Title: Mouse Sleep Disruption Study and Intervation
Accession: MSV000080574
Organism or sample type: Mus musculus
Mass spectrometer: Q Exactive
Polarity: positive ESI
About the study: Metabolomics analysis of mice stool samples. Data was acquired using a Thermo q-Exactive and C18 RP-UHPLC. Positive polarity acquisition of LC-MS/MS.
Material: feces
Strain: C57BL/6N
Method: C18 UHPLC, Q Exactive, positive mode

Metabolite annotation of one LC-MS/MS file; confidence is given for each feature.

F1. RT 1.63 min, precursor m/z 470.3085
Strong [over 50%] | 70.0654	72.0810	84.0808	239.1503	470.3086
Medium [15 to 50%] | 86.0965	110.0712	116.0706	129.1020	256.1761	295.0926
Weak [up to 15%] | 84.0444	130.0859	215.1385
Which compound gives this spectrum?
Likely formula C21H39N7O5 ([M+H]+, ion C21H40N7O5+). Class: Polypeptides. (p = 0.96).
Peaks: 470.3086 = C21H40N7O5+ (precursor); 256.1761 = C11H22N5O2+; 239.1503 = C11H19N4O2+; 215.1385 = C10H19N2O3+; 129.1020 = C6H13N2O+; 116.0706 = C5H10NO2+; 110.0712 = C5H8N3+; 86.0965 = C5H12N+; 84.0808 = C5H10N+; 84.0444 = C4H6NO+; 72.0810 = C4H10N+; 70.0654 = C4H8N+
Structure candidates for C21H39N7O5 [M+H]+, most likely first: CC(C)C(N)C(=O)NC(CCCNC(=N)N)C(=O)NC(C(=O)N1CCCC1C(=O)O)C(C)C (in silico), p=0.15; not listed, p=0.85

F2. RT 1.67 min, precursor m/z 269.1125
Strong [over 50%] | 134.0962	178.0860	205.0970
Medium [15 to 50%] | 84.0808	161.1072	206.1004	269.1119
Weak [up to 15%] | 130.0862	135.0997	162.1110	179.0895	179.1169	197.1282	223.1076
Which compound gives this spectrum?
Likely formula C12H16N2O5 ([M+H]+, ion C12H17N2O5+). (p = 0.99).
Peaks: 269.1119 = C12H17N2O5+ (precursor); 223.1076 = C11H15N2O3+ loss of CH2O2; 205.0970 = C11H13N2O2+ loss of CH2O2 + H2O; 197.1282 = C10H17N2O2+ loss of C2O3; 179.1169 = C10H15N2O+ loss of C2H2O4; 178.0860 = C10H12NO2+ loss of C2H5NO3; 161.1072 = C10H13N2+; 134.0962 = C9H12N+; 84.0808 = C5H10N+
Structure candidates for C12H16N2O5 [M+H]+, most likely first: NC(CCCCn1c(C=O)ccc1C(=O)O)C(=O)O (in silico), p=0.18; not listed, p=0.82

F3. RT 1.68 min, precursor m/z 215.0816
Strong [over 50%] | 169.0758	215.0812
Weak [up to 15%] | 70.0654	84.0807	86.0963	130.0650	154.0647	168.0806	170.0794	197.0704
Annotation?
Composition C12H11N2O2+; not identified further. (p = 1.00).
Peaks: 215.0812 = C12H11N2O2+ (precursor); 197.0704 = C12H9N2O+ loss of H2O; 169.0758 = C11H9N2+ loss of CH2O2

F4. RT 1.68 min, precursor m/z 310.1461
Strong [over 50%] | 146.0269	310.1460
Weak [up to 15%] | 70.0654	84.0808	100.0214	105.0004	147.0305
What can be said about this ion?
Formula C16H23NO3S ([M+H]+), rings plus double bonds: 6. No structure assigned.
Peaks: 310.1460 = C16H24NO3S+ (precursor); 146.0269 = C5H8NO2S+; 105.0004 = C3H5O2S+; 100.0214 = C4H6NS+; 84.0808 = C5H10N+

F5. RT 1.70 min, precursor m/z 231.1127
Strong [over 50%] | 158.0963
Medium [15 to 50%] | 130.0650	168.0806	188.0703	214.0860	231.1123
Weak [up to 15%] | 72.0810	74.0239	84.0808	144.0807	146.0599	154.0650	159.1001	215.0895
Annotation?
[M+H]+ of Tetrahydroharman-3-carboxylic acid (C13H14N2O2); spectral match. CC1NC(C(=O)O)Cc2c1[nH]c1ccccc21.
Peaks: 231.1123 = C13H15N2O2+ (precursor); 214.0860 = C13H12NO2+ loss of NH3; 188.0703 = C11H10NO2+ loss of C2H5N; 168.0806 = C12H10N+ loss of CH5NO2; 158.0963 = C11H12N+ loss of C2H3NO2; 154.0650 = C11H8N+ loss of C2H7NO2; 146.0599 = C9H8NO+ loss of C4H7NO; 144.0807 = C10H10N+ loss of C3H5NO2; 130.0650 = C9H8N+ indolylmethyl (quinolinium); 74.0239 = C2H4NO2+

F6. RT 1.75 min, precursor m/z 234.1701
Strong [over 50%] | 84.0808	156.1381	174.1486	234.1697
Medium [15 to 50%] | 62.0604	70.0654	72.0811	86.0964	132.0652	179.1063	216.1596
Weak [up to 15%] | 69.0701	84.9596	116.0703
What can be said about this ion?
Composition C11H24NO4+; not identified further. (p = 0.99).
Peaks: 234.1697 = C11H24NO4+ (precursor); 216.1596 = C11H22NO3+ loss of H2O; 174.1486 = C9H20NO2+ loss of C2H4O2; 156.1381 = C9H18NO+ loss of C2H6O3; 132.0652 = C5H10NO3+; 116.0703 = C5H10NO2+; 86.0964 = C5H12N+; 84.0808 = C5H10N+; 72.0811 = C4H10N+; 70.0654 = C4H8N+; 69.0701 = C5H9+; 62.0604 = C2H8NO+

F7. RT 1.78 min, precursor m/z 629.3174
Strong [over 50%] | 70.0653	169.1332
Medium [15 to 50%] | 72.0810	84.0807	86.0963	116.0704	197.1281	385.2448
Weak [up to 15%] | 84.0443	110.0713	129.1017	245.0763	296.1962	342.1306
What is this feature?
Likely formula C27H44N6O11 ([M+H]+, ion C27H45N6O11+). (p = 0.97).
Peaks: 296.1962 = C15H26N3O3+; 197.1281 = C10H17N2O2+; 169.1332 = C9H17N2O+; 129.1017 = C6H13N2O+; 116.0704 = C5H10NO2+; 110.0713 = C5H8N3+; 86.0963 = C5H12N+; 84.0807 = C5H10N+; 84.0443 = C4H6NO+; 72.0810 = C4H10N+; 70.0653 = C4H8N+
Structure candidates for C27H44N6O11 [M+H]+, most likely first: CC(NC(=O)C(NC(=O)C(NC(=O)C1CCCN1C(=O)C(CCC(=O)O)NC(=O)C(N)CC(=O)O)C(C)C)C(C)C)C(=O)O (in silico), p=0.13; not listed, p=0.87

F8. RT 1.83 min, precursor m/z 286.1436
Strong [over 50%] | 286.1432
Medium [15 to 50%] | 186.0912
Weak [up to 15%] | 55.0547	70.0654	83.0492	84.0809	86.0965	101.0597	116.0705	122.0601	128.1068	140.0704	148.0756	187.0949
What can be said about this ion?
Composition C17H20NO3+; not identified further. (p = 0.99).
Peaks: 286.1432 = C17H20NO3+ (precursor); 186.0912 = C12H12NO+; 148.0756 = C9H10NO+; 140.0704 = C7H10NO2+; 128.1068 = C7H14NO+; 122.0601 = C7H8NO+; 116.0705 = C5H10NO2+; 101.0597 = C5H9O2+; 86.0965 = C5H12N+; 84.0809 = C5H10N+; 83.0492 = C5H7O+; 70.0654 = C4H8N+; 55.0547 = C4H7+

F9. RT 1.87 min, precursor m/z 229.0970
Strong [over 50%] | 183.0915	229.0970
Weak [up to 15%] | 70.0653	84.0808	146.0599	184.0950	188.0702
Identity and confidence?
Tentative composition C13H13N2O2+. (p = 0.76).
Peaks: 229.0970 = C13H13N2O2+ (precursor); 188.0702 = C11H10NO2+ loss of C2H3N; 183.0915 = C12H11N2+ loss of CH2O2
Structure candidates for C13H12N2O2 [M+H]+, most likely first: CC1=NC(C(=O)O)Cc2c1[nH]c1ccccc21, p=0.32; not listed, p=0.68

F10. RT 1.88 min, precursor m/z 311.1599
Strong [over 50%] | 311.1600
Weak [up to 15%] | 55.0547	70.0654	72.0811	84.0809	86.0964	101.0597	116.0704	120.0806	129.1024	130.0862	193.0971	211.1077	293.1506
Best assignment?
Tentative composition C15H23N2O5+. (p = 0.53).
Peaks: 311.1600 = C15H23N2O5+ (precursor); 293.1506 = C15H21N2O4+ loss of H2O; 211.1077 = C10H15N2O3+; 193.0971 = C10H13N2O2+; 129.1024 = C6H13N2O+; 120.0806 = C8H10N+; 116.0704 = C5H10NO2+; 101.0597 = C5H9O2+; 86.0964 = C5H12N+; 84.0809 = C5H10N+; 72.0811 = C4H10N+; 70.0654 = C4H8N+; 55.0547 = C4H7+

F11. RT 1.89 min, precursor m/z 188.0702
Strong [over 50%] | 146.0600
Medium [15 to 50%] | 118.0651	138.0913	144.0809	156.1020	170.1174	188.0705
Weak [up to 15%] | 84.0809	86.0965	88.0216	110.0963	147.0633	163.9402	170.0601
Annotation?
Composition C11H10NO2+; not identified further. (p = 0.99).
Peaks: 188.0705 = C11H10NO2+ (precursor); 170.0601 = C11H8NO+ loss of H2O; 146.0600 = C9H8NO+ loss of C2H2O; 144.0809 = C10H10N+ loss of CO2; 118.0651 = C8H8N+ loss of C3H2O2

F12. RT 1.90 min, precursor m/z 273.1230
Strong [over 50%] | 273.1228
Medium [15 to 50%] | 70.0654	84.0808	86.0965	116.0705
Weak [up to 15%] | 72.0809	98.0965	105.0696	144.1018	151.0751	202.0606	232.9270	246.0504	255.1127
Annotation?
Likely formula C15H16N2O3 ([M+H]+, ion C15H17N2O3+). (p = 0.90).
Peaks: 273.1228 = C15H17N2O3+ (precursor); 255.1127 = C15H15N2O2+ loss of H2O; 151.0751 = C9H11O2+; 116.0705 = C5H10NO2+; 105.0696 = C8H9+; 98.0965 = C6H12N+; 86.0965 = C5H12N+; 84.0808 = C5H10N+; 72.0809 = C4H10N+; 70.0654 = C4H8N+
Structure candidates for C15H16N2O3 [M+H]+, most likely first: 4-(9H-Pyrido[3,4-b]indol-1-yl)-1,2,4-butanetriol, OCC(O)CC(O)c1nccc2c1[nH]c1ccccc12, p=0.28; not listed, p=0.72
